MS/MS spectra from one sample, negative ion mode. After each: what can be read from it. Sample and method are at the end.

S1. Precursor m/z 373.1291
strong (>30%): 59.0138 [C2H3O2-] 298.0844 [C17H14O5-•] 313.1079 [C18H17O5- (loss of C2H4O2)] 373.1293 [C20H21O7- precursor]
medium (5-30%): 71.0138 [C3H3O2-] 85.0295 [C4H5O2-] 101.0243 [C4H5O3-] 108.0217 [C6H4O2-•] 109.0295 [C6H5O2-] 123.0089 123.0453 [C7H7O2-] 124.0167 [C6H4O3-•] 136.0166 [C7H4O3-•] 147.0452 [C9H7O2-] 162.0325 163.0401 [C9H7O3-] 174.0321 188.0479 [C11H8O3-•] 314.1110 325.1081 [C19H17O5- (loss of CH4O2)] 343.1185 [C19H19O6- (loss of CH2O)] 358.1051 [C19H18O7-•]
weak (<5%): 73.0293 [C3H5O2-] 89.0244 [C3H5O3-] 111.0087 [C5H3O3-] 113.0243 [C5H5O3-] 152.0719 159.0450 [C10H7O2-] 161.0457 [C6H9O5-] 173.0247 175.0400 [C10H7O3-] 177.0558 [C10H9O3-] 189.0549 [C11H9O3-] 283.0616 [C16H11O5- (loss of C4H10O2)] 310.0845 341.1146
Result: Composition C20H21O7-; not identified further. Energy setting: 27.5.

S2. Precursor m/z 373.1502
strong (>30%): 59.0138 [C2H3O2-] 71.0138 [C3H3O2-] 101.0244 [C4H5O3-] 211.0975 [C11H15O4-] 373.1499 [C17H25O9- precursor]
medium (5-30%): 73.0294 [C3H5O2-] 83.0139 [C4H3O2-] 85.0294 [C4H5O2-] 87.0088 [C3H3O3-] 89.0244 [C3H5O3-] 99.0089 [C4H3O3-] 113.0244 [C5H5O3-] 119.0348 [C4H7O4-] 161.0457 [C6H9O5-] 181.0506 191.0561 196.0740 338.1977
weak (<5%): 55.0187 [C3H3O-] 57.0343 [C3H5O-] 61.9882 75.0089 [C2H3O3-] 93.0344 95.0137 [C5H3O2-] 124.0403 150.0324 151.0403 159.0295 [C6H7O5-] 163.0400 164.0473 165.0550 173.0451 197.0795 212.1002 265.0722 358.1259
Result: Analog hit: 2-[4-(3-hydroxybutyl)phenoxy]-6-(hydroxymethyl)oxane-3,4,5-triol | CC(O)CCc1ccc(OC2OC(CO)C(O)C(O)C2O)cc1 | [M-H]- | delta +46.0055 | +CH2O2. Ion C17H25O9-, neutral C17H26O9. The formula is firmer than the structure. Energy setting: 27.5.

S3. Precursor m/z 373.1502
strong (>30%): 69.0345 [C4H5O-] 185.0090 [C7H5O6-]
medium (5-30%): 97.0295 [C5H5O2-] 99.0088 [C4H3O3-] 141.0193 [C6H5O4-] 373.1504 [C17H25O9- precursor]
weak (<5%): 55.0188 79.0188 [C5H3O-] 187.1337 [C10H19O3-]
Result: Composition C17H25O9-; not identified further. Energy setting: 27.5.

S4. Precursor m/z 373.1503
strong (>30%): 59.0138 [C2H3O2-] 69.0345 [C4H5O-] 97.0294 [C5H5O2-] 141.0194 [C6H5O4-] 185.0090 [C7H5O6-] 187.1338 [C10H19O3-] 203.0197 [C7H7O7-]
medium (5-30%): 71.0138 [C3H3O2-] 71.0501 [C4H7O-] 79.0189 [C5H3O-] 99.0088 [C4H3O3-] 141.1286 [C9H17O-] 373.1488 [C17H25O9- precursor]
weak (<5%): 85.0294 95.0139 99.0815 [C6H11O-] 111.0086 123.0088 142.0229 159.0294 188.1375
Result: Composition C17H25O9-; not identified further. Energy setting: 27.5.

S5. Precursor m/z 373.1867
strong (>30%): 59.0138 [C2H3O2-]
medium (5-30%): 71.0138 [C3H3O2-] 89.0244 [C3H5O3-] 101.0244 [C4H5O3-] 331.1759 [C16H27O7- (loss of C2H2O)]
weak (<5%): 69.0497 73.0295 [C3H5O2-] 85.0296 113.0244 [C5H5O3-] 119.0351 161.0457 173.0464
Result: Ion C18H29O8-, likely [M-H]- of C18H30O8; structure open. Energy setting: 27.5.

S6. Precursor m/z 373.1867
strong (>30%): 59.0138 [C2H3O2-]
medium (5-30%): 71.0138 [C3H3O2-]
weak (<5%): 73.0294 85.0294 89.0243 101.0244 113.0243 130.0874 161.0457 373.1851 [C18H29O8- precursor]
Result: Ion C18H29O8-, likely [M-H]- of C18H30O8; structure open. Energy setting: 27.5.

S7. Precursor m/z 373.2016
strong (>30%): 313.1808 [C20H25O3- (loss of C2H4O2)]
medium (5-30%): 59.0138 [C2H3O2-] 285.1857 [C19H25O2- (loss of C3H4O3)] 314.1845 373.2013 [C22H29O5- precursor]
weak (<5%): 270.1608 283.1333
Result: Composition C22H29O5-; not identified further. Energy setting: 27.5.

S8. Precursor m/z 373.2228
strong (>30%): 59.0138 [C2H3O2-] 71.0138 [C3H3O2-] 73.0294 [C3H5O2-] 85.0295 [C4H5O2-] 101.0244 [C4H5O3-] 113.0245 [C5H5O3-] 161.0455 [C6H9O5-] 373.2230 [C19H33O7- precursor]
medium (5-30%): 55.0188 [C3H3O-] 57.0344 [C3H5O-] 83.0138 [C4H3O2-] 89.0244 [C3H5O3-] 95.0138 [C5H3O2-] 99.0088 [C4H3O3-] 119.0349 [C4H7O4-] 143.0349 [C6H7O4-] 159.0299 [C6H7O5-]
weak (<5%): 75.0087 87.0087 [C3H3O3-] 97.0295 125.0244
Result: Ion C19H33O7-, likely [M-H]- of C19H34O7; structure open. Energy setting: 27.5.

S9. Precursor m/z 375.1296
strong (>30%): 59.0138 [C2H3O2-] 69.0346 [C4H5O-] 95.0503 [C6H7O-] 113.0245 [C5H5O3-] 213.0768 [C10H13O5-] 375.1292 [C16H23O10- precursor]
medium (5-30%): 61.9883 69.0909 71.0139 [C3H3O2-] 85.0297 [C4H5O2-] 89.0245 [C3H5O3-] 99.0451 [C5H7O2-] 101.0244 [C4H5O3-] 107.0502 [C7H7O-] 119.0350 [C4H7O4-] 125.0609 [C7H9O2-] 135.0452 [C8H7O2-] 151.0765 [C9H11O2-] 169.0871 [C9H13O3-]
weak (<5%): 57.0345 81.0344 83.0138 87.0088 [C3H3O3-] 93.0346 95.0138 109.0659 133.0657 134.0379 161.0241 161.0454 174.9925 179.0349 [C9H7O4-] 179.0557 201.0178 214.0803 217.0029
Result: Ion C16H23O10-, likely [M-H]- of C16H24O10; structure open. Energy setting: 27.5.
Chance of each structure for C16H24O10 [M-H]-: loganic acid, CC1C(O)CC2C(C(=O)O)=COC(OC3OC(CO)C(O)C(O)C3O)C21 (0.30); Demethylsecologanol, C=CC1C(OC2OC(CO)C(O)C(O)C2O)OC=C(C(=O)O)C1CCO (0.09); Adoxosidic acid, O=C(O)C1=COC(OC2OC(CO)C(O)C(O)C2O)C2C(CO)CCC12 (0.04); none of these (0.57)

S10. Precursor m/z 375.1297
strong (>30%): 59.0138 [C2H3O2-] 69.0346 [C4H5O-] 71.0138 [C3H3O2-] 89.0244 [C3H5O3-] 95.0503 [C6H7O-] 113.0245 [C5H5O3-] 213.0768 [C10H13O5-] 375.1288 [C16H23O10- precursor]
medium (5-30%): 61.9884 69.0885 81.0346 [C5H5O-] 85.0295 [C4H5O2-] 87.0087 [C3H3O3-] 99.0453 [C5H7O2-] 101.0244 [C4H5O3-] 107.0502 [C7H7O-] 119.0353 [C4H7O4-] 119.0502 [C8H7O-] 125.0607 [C7H9O2-] 134.0374 135.0453 [C8H7O2-] 151.0764 [C9H11O2-] 161.0246 [C9H5O3-] 169.0869 [C9H13O3-] 179.0347 [C9H7O4-] 191.0557 [C7H11O6-] 200.9955 201.0168 217.0026 267.0719 [C9H15O9-]
weak (<5%): 57.0344 [C3H5O-] 93.0346 [C6H5O-] 133.0292 [C8H5O2-] 161.0454 [C6H9O5-] 174.9924 293.1245 [C12H21O8- (loss of C4H2O2)]
Result: Ion C16H23O10-, likely [M-H]- of C16H24O10; structure open. Class: Prenol lipids. Energy setting: 27.5.
Chance of each structure for C16H24O10 [M-H]-: loganic acid, CC1C(O)CC2C(C(=O)O)=COC(OC3OC(CO)C(O)C(O)C3O)C21 (0.30); Demethylsecologanol, C=CC1C(OC2OC(CO)C(O)C(O)C2O)OC=C(C(=O)O)C1CCO (0.09); Adoxosidic acid, O=C(O)C1=COC(OC2OC(CO)C(O)C(O)C2O)C2C(CO)CCC12 (0.04); none of these (0.57)

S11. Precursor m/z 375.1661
strong (>30%): 113.0245 [C5H5O3-] 261.1341 [C12H21O6-]
medium (5-30%): 59.0138 [C2H3O2-] 69.0346 [C4H5O-] 71.0138 [C3H3O2-] 73.0294 [C3H5O2-] 85.0295 [C4H5O2-] 101.0244 [C4H5O3-] 161.0457 [C6H9O5-]
weak (<5%): 83.0139 99.0086 114.0278 159.0303 262.1382
Result: Composition C17H27O9-; not identified further. Energy setting: 27.5.

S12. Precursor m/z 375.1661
strong (>30%): 113.0245 [C5H5O3-] 261.1341 [C12H21O6-]
medium (5-30%): 59.0138 [C2H3O2-] 69.0346 [C4H5O-] 71.0138 [C3H3O2-] 73.0294 [C3H5O2-] 85.0295 [C4H5O2-] 101.0244 [C4H5O3-] 161.0457 [C6H9O5-]
weak (<5%): 83.0139 99.0086 114.0278 159.0303 262.1382
Result: Composition C17H27O9-; not identified further. Energy setting: 27.5.

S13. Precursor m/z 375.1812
strong (>30%): 59.0138 [C2H3O2-]
medium (5-30%): 85.0295 [C4H5O2-] 87.0088 [C3H3O3-] 174.9929 217.0033 253.1596 [C18H21O-] 375.1807 [C21H27O6- precursor]
weak (<5%): 61.9882 211.1127 [C15H15O-] 315.1604 [C19H23O4- (loss of C2H4O2)]
Result: Ion C21H27O6-, likely [M-H]- of C21H28O6; structure open. Energy setting: 27.5.
Chance of each structure for C21H28O6 [M-H]-: CC(=O)OC1CC(C)Cc2ccc(C)c(C=CC(O)CC(O)CC(=O)O)c21 (0.24); none of these (0.76)

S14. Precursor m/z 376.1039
strong (>30%): 137.0244 [C7H5O3-] 303.0871 [C16H15O6- (loss of C2H3NO2)]
medium (5-30%): 59.0138 [C2H3O2-] 83.0137 [C4H3O2-] 97.0295 [C5H5O2-] 107.0138 109.0295 [C6H5O2-] 113.0244 [C5H5O3-] 116.0718 [C5H10NO2-] 122.0373 123.0087 125.0244 [C6H5O3-] 129.1033 150.0198 [C7H4NO3-] 150.0326 152.0353 [C7H6NO3-] 153.0196 [C7H5O4-] 164.0352 [C8H6NO3-] 164.0715 [C9H10NO2-] 165.0555 [C9H9O3-] 192.0302 [C9H6NO4-] 194.0455 [C9H8NO4-] 206.0454 [C10H8NO4-] 221.0330 228.1718 304.0905 316.0819 [C16H14NO6- (loss of C2H4O2)] 358.0932 [C18H16NO7- (loss of H2O)]
weak (<5%): 71.0138 [C3H3O2-] 93.0347 [C6H5O-] 147.0452 [C9H7O2-] 151.0042 178.0145 191.0558 [C7H11O6-] 244.0735 285.0772 [C16H13O5- (loss of C2H5NO3)]
Result: Ion C18H18NO8-, likely [M-H]- of C18H19NO8; structure open. Energy setting: 27.5.

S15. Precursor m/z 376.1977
strong (>30%): 59.0138 [C2H3O2-]
medium (5-30%): 61.9883 71.0137 [C3H3O2-] 73.0294 [C3H5O2-] 85.0295 [C4H5O2-] 101.0246 [C4H5O3-] 113.0247 [C5H5O3-] 161.0452 [C6H9O5-] 335.2077
weak (<5%): 83.0141 87.8773 89.0243 [C3H5O3-] 93.0344 156.0040 250.0572
Result: Tentative composition C17H30NO8-. Energy setting: 27.5.

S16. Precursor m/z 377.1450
strong (>30%): 59.0138 [C2H3O2-] 71.0138 [C3H3O2-] 85.0295 [C4H5O2-] 113.0244 [C5H5O3-] 127.0764 [C7H11O2-] 249.0614 [C9H13O8-] 267.0721 [C9H15O9-] 377.1449 [C16H25O10- precursor]
medium (5-30%): 57.0344 [C3H5O-] 72.9929 [C2HO3-] 75.0086 [C2H3O3-] 87.0088 [C3H3O3-] 89.0244 [C3H5O3-] 95.0138 [C5H3O2-] 99.0087 [C4H3O3-]
weak (<5%): 61.9882 69.0346 73.0293 [C3H5O2-] 93.0342 101.0242 103.0037 [C3H3O4-] 111.0459 115.0037 [C4H3O4-] 117.0192 [C4H5O4-] 128.0799 129.0190 [C5H5O4-] 175.0242 [C6H7O6-] 205.0719 [C8H13O6-] 223.0820 250.0649 268.0766
Result: Composition C16H25O10-; not identified further. Energy setting: 27.5.

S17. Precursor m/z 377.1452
strong (>30%): 59.0138 [C2H3O2-] 71.0138 [C3H3O2-] 113.0245 [C5H5O3-] 161.0456 [C6H9O5-]
medium (5-30%): 69.0346 [C4H5O-] 71.0502 [C4H7O-] 73.0295 [C3H5O2-] 85.0295 [C4H5O2-] 89.0244 [C3H5O3-] 101.0244 [C4H5O3-] 101.0608 [C5H9O2-] 119.0349 [C4H7O4-] 159.0300 [C6H7O5-] 179.0559 [C6H11O6-] 263.1133 [C11H19O7-]
weak (<5%): 55.0187 57.0344 83.0138 83.0502 95.0138 99.0086 114.0276 143.0347 377.1425 [C16H25O10- precursor]
Result: Composition C16H25O10-; not identified further. Energy setting: 27.5.

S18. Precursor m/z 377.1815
strong (>30%): 59.0138 [C2H3O2-]
medium (5-30%): 71.0138 [C3H3O2-] 89.0244 [C3H5O3-] 101.0245 [C4H5O3-] 113.0243 [C5H5O3-] 119.0350 [C4H7O4-] 377.1821 [C17H29O9- precursor]
weak (<5%): 85.0296 161.0458
Result: Tentative composition C17H29O9-. Energy setting: 27.5.

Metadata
Study organism: Stemona japonica
Mass spectrometer: Q Exactive
Title: Reference metabolome of Stemona japonica, several tissues, redundant spectra removed
